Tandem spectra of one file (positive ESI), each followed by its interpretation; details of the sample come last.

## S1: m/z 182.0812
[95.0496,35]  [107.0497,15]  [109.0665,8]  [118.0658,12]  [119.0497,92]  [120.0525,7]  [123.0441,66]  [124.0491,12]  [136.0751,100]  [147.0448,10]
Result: Assigned ions: 136.0751 C8H10NO+, 119.0497 C8H7O+. C9H11NO3, [M+H]+: Tyrosine or an isomer (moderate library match). NC(Cc1ccc(O)cc1)C(=O)O The isomer o-Tyrosine (NC(Cc1ccccc1O)C(=O)O) fits about as well. Belongs to Organic acids and derivatives / Carboxylic acids and derivatives. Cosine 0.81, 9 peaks. RT = 0.4 min

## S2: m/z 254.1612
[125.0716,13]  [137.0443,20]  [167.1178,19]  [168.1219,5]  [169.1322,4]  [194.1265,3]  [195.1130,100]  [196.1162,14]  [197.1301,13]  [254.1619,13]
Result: Assigned ions: 195.1130 C10H15N2O2+, 167.1178 C9H15N2O+, 125.0716 C6H9N2O+. C11H20N5O2+; most likely C11H19N5O2 as [M+H]+. No structure assigned. Likely class: Carboxylic acids and derivatives. Estimated probability 0.96. RT = 0.4 min.
Chance of each structure for C11H19N5O2 [M+H]+: 0.51 Verpacamide A, NC(N)=NCCCC1NC(=O)C2CCCN2C1=O | 0.49 something else

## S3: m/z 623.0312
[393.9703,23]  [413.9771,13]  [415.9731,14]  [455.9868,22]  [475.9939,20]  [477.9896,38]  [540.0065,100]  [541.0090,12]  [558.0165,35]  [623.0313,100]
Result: Unknown. RT = 0.6 min

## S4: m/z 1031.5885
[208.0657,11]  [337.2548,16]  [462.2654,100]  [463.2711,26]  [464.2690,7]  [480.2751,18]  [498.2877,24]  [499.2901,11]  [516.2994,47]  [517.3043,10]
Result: Ion formula C52H91N2O14S2+; adduct and structure open. Likely class: Steroids and steroid derivatives. Estimated probability 1.00. RT = 4.2 min.
Chance of each structure for C26H45NO7S [2M+H]+: 0.30 Taurocholic acid, CC(CCC(=O)NCCS(=O)(=O)O)C1CCC2C3C(O)CC4CC(O)CCC4(C)C3CC(O)C12C | 0.03 CC1CC(O)CC2CC(O)C3C(CC(O)C4(C)C(C(C)CCC(=O)NCCS(=O)(=O)O)CCC34)C12 | 0.67 something else

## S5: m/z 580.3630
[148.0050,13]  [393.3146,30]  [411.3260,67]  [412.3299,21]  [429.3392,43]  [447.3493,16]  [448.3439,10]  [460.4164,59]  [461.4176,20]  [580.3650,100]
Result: No confident match or formula. RT = 4.5 min

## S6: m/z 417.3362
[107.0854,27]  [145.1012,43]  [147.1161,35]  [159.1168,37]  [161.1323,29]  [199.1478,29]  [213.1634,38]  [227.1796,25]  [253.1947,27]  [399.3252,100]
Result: Peaks explained: 399.3252 C27H43O2+, 145.1012 C11H13+. Ion formula C27H45O3+; adduct and structure open. Likely class: Steroids and steroid derivatives. Estimated probability 1.00. RT = 4.5 min

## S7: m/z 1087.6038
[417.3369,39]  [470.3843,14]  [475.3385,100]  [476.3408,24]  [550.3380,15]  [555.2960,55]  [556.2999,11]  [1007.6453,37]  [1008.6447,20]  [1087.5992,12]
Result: Peaks explained: 1007.6453 C54H96NaO13S+, 417.3369 C27H45O3+. Ion formula C54H96NaO16S2+; adduct and structure open. Likely class: Steroids and steroid derivatives. Estimated probability 0.97. RT = 4.7 min

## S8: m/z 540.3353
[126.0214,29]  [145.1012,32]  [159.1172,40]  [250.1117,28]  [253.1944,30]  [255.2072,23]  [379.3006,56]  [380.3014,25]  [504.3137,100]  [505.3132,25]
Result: Main product ions: 504.3137 C29H46NO4S+, 379.3006 C27H39O+, 253.1944 C19H25+, 159.1172 C12H15+, 145.1012 C11H13+, 126.0214 C2H8NO3S+. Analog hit: Taurocholic acid | CC(CCC(=O)NCCS(=O)(=O)O)C1CCC2C3C(O)CC4CC(O)CCC4(C)C3CC(O)C12C | [M+H-H2O]+ | delta +42.0470 | +C3H6. That gives C29H50NO6S+. The formula is firmer than the structure. RT = 4.7 min

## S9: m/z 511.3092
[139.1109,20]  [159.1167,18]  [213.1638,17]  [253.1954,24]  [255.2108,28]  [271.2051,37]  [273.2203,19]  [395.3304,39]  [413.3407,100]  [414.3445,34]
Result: Main product ions: 413.3407 C28H45O2+, 271.2051 C19H27O+, 255.2108 C19H27+. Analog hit: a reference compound | CC(CCC(CCO)OS(=O)(=O)O)C1CCC2C3C(O)CC4CC(O)CCC4(C)C3CC(O)C12C | [M+H-2H2O]+ | delta +28.0313 | +C2H4. Ion formula C28H47O6S+. The formula is firmer than the structure. RT = 4.8 min

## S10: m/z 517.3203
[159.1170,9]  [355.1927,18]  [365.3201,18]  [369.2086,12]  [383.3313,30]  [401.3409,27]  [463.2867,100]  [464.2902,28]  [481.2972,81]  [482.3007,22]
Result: C27H49O7S+; most likely C27H48O7S as [M+H]+. No structure assigned. Likely class: Steroids and steroid derivatives. Estimated probability 0.96. RT = 5.0 min.
Chance of each structure for C27H48O7S [M+H]+: 0.11 CC(CCCC(C)C1CCC2C3C(O)CC4CC(O)CCC4(C)C3CC(O)C12C)COS(=O)(=O)O (in silico) | 0.89 something else

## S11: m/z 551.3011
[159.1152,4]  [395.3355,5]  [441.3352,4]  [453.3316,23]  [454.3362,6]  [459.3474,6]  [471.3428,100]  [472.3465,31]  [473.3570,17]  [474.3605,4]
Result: Main product ions: 471.3428 C28H48NaO4+, 395.3355 C25H47OS+. C28H48NaO7S+; most likely C28H48O7S as [M+Na]+. No structure assigned. Likely class: Steroids and steroid derivatives. Estimated probability 0.95. RT = 5.2 min

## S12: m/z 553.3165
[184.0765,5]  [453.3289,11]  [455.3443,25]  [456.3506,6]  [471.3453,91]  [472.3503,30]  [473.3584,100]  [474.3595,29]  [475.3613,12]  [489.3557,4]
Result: Fragments: 473.3584 C28H50NaO4+, 471.3453 C28H48NaO4+. C28H50NaO7S+; most likely C28H50O7S as [M+Na]+. No structure assigned. Likely class: Steroids and steroid derivatives. Estimated probability 0.96. RT = 5.4 min

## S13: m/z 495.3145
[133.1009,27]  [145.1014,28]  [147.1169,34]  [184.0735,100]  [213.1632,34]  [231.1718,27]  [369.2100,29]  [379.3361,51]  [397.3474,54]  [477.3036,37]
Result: Assigned ions: 477.3036 C28H45O4S+, 397.3474 C28H45O+, 369.2100 C20H33O4S+, 213.1632 C16H21+, 147.1169 C11H15+, 145.1014 C11H13+. Level 4: C28H47O5S+. RT = 5.6 min

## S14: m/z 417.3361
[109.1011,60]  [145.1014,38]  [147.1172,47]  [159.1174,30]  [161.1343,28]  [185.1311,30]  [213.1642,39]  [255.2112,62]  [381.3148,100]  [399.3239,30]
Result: Fragment formulas: 381.3148 C27H41O+, 255.2112 C19H27+, 213.1642 C16H21+, 147.1172 C11H15+, 145.1014 C11H13+, 109.1011 C8H13+. Ion formula C27H45O3+; adduct and structure open. Likely class: Steroids and steroid derivatives. Estimated probability 1.00. RT = 5.6 min

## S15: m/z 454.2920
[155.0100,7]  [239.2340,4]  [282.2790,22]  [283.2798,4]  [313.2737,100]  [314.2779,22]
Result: LPE 16:0, C21H44NO7P, [M+H]+; lysophosphatidylethanolamine by its class-specific fragments. The spectrum gives chain length, not branching or attachment site. RT = 5.8 min

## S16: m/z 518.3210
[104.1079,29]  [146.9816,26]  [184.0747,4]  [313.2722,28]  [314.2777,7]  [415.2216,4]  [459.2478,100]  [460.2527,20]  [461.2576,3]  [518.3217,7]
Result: Lipid LPC 16:0 (C24H50NO7P, [M+Na]+); chains and positions are not fixed. Estimated probability 0.96. RT = 5.8 min

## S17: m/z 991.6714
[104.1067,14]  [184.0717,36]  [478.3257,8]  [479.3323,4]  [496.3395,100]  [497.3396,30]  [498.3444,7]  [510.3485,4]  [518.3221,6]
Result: Main product ions: 496.3395 C24H51NO7P+, 104.1067 C5H14NO+. Ion formula C48H101N2O14P2+; adduct and structure open. Likely class: Glycerophospholipids. Estimated probability 0.98. RT = 5.9 min

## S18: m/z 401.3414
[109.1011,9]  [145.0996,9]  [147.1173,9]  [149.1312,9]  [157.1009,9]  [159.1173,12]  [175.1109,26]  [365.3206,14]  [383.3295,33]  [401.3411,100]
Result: Assigned ions: 383.3295 C27H43O+, 175.1109 C12H15O+. C27H45O2+; most likely C27H44O2 as [M+H]+. No structure assigned. Likely class: Steroids and steroid derivatives. Estimated probability 0.94. RT = 8.0 min.
Chance of each structure for C27H44O2 [M+H]+: 0.30 7-Oxocholesterol, CC(C)CCCC(C)C1CCC2C3C(=O)C=C4CC(O)CCC4(C)C3CCC12C | 0.05 CC(C)CCCC(C)C1CCC2C3C(C=O)=C4CC(O)CCC4(C)C3CCC12C | 0.05 alfacalcidol, C=C1C(=CC=C2CCCC3(C)C2CCC3C(C)CCCC(C)C)CC(O)CC1O | 0.60 something else

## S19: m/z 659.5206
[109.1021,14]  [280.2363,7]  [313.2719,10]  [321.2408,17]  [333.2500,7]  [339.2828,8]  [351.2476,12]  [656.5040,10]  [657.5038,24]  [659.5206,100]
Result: No confident match or formula. RT = 9.1 min

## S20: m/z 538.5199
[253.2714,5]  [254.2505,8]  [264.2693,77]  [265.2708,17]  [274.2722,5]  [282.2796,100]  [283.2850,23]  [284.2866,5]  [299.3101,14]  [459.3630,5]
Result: Fragment formulas: 282.2796 C18H36NO+, 264.2693 C18H34N+. Fragments are those of a ceramide. Mass fits Cer 18:1;O2/16:0, C34H67NO3, as [M+H]+. RT = 9.3 min

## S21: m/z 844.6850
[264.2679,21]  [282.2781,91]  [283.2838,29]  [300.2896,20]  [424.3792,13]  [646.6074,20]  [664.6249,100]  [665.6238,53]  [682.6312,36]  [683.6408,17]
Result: Fragment formulas: 665.6238 C46H81O2+, 664.6249 C42H82NO4+, 282.2781 C18H36NO+. C48H94NO10+; most likely C48H93NO10 as [M+H]+. No structure assigned. Likely class: Sphingolipids. Estimated probability 0.96. RT = 9.4 min

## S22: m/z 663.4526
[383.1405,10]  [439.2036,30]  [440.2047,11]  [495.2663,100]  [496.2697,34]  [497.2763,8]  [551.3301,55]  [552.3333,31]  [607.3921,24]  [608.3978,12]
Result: Peaks explained: 551.3301 C34H48O4P+, 495.2663 C30H40O4P+, 439.2036 C26H32O4P+. Tris(2,4-di-tert-butylphenyl)phosphate, C42H63O4P, [M+H]+, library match (level 2). SMILES CC(C)(C)c1ccc(OP(=O)(Oc2ccc(C(C)(C)C)cc2C(C)(C)C)Oc2ccc(C(C)(C)C)cc2C(C)(C)C)c(C(C)(C)C)c1. Class: Organic acids and derivatives / Organic phosphoric acids and derivatives. RT = 9.7 min

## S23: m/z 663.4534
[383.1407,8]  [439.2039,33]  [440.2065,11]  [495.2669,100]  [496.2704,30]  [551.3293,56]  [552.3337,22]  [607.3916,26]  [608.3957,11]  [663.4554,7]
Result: Fragments: 607.3916 C38H56O4P+, 551.3293 C34H48O4P+, 495.2669 C30H40O4P+, 439.2039 C26H32O4P+. Putatively Tris(2,4-di-tert-butylphenyl)phosphate (C42H63O4P, [M+H]+): CC(C)(C)c1ccc(OP(=O)(Oc2ccc(C(C)(C)C)cc2C(C)(C)C)Oc2ccc(C(C)(C)C)cc2C(C)(C)C)c(C(C)(C)C)c1. (Organic phosphoric acids and derivatives). RT = 9.7 min

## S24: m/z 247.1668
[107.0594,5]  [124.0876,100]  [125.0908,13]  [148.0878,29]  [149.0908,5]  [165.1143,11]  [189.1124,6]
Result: Ion formula C12H19N6+; adduct and structure open. This ion alone may not settle the call. Estimated probability 0.92. RT = 12.2 min

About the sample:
Source given for the study: Chordata
Acquired on: maXis
Extract: methanol (100%)
Animal group: fish
Health: no disease reported
Method: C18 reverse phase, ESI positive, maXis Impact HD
Material: feces (bile acid extract)
Dataset: TEST Bile Acids
Accession: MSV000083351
